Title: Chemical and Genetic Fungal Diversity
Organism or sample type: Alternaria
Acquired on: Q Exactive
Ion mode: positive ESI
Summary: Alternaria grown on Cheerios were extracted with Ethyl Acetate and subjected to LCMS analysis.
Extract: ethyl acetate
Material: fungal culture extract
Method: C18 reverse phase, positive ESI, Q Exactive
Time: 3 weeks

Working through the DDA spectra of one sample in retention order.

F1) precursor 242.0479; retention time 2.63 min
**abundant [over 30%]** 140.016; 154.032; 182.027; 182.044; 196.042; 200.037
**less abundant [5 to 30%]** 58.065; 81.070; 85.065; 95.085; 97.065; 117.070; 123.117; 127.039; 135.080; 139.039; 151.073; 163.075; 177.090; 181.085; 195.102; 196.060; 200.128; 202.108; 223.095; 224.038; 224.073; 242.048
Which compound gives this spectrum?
Ion C10H12NO4S+, likely [M+H]+ of C10H11NO4S; structure open. Confidence 0.95.
Ranked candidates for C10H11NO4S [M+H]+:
2-(5-acetamido-2-hydroxyphenyl)sulfanylacetic acid, CC(=O)Nc1ccc(O)c(SCC(=O)O)c1, p=15%
CC(=O)Nc1cc(SCC(=O)O)ccc1O (in silico), p=9%
something else, p=76%
Peak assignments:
58.065 C3H8N+ (C7H4O4S lost)
81.070 C6H9+ (C4H3NO4S lost)
85.065 C5H9O+ (C5H3NO3S lost)
95.085 C7H11+ (C3HNO4S lost)
97.065 C6H9O+ (C4H3NO3S lost)
117.070 C9H9+ (CH3NO4S lost)
127.039 C6H7O3+ (C4H5NOS lost)
135.080 C9H11O+ (CHNO3S lost)
139.039 C7H7O3+ (C3H5NOS lost)
140.016 C6H6NOS+ (C4H6O3 lost)
154.032 C7H8NOS+ (C3H4O3 lost)
163.075 C10H11O2+ (HNO2S lost)
182.027 C8H8NO2S+ (C2H4O2 lost)
182.044 C8H8NO4+ (C2H4S lost)
196.042 C9H10NO2S+ (CH2O2 lost)
196.060 C9H10NO4+ (CH2S lost)
200.037 C8H10NO3S+ (C2H2O lost)
224.038 C10H10NO3S+ (H2O lost)
242.048 precursor

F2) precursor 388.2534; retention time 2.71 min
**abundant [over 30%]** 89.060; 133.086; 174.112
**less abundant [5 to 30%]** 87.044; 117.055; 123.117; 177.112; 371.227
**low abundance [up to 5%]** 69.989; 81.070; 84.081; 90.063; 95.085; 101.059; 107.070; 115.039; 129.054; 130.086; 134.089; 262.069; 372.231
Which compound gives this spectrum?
Composition C16H38NO9+; not identified further. Class: Organooxygen compounds. Confidence 1.00.
Peak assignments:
87.044 C4H7O2+
89.060 C4H9O2+
117.055 C5H9O3+
123.117 C9H15+
133.086 C6H13O3+
174.112 C8H16NO3+
177.112 C8H17O4+
371.227 C16H35O9+ (NH3 lost)

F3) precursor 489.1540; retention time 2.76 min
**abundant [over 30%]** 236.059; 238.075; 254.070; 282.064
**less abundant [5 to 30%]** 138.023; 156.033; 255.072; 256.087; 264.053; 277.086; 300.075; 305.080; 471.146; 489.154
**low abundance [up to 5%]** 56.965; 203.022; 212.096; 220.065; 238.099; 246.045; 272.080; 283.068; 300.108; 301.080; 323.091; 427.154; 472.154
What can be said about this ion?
Level 4: C21H22ClFN8O3 | [M+H]+.
Peak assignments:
138.023 C3H6ClFN3+
220.065 C8H12ClFN3O+
282.064 C12H13ClN3O3+
300.075 C13H11ClN7+ (C8H12FNO3 lost)
471.146 C21H21ClFN8O2+ (H2O lost)
489.154 precursor
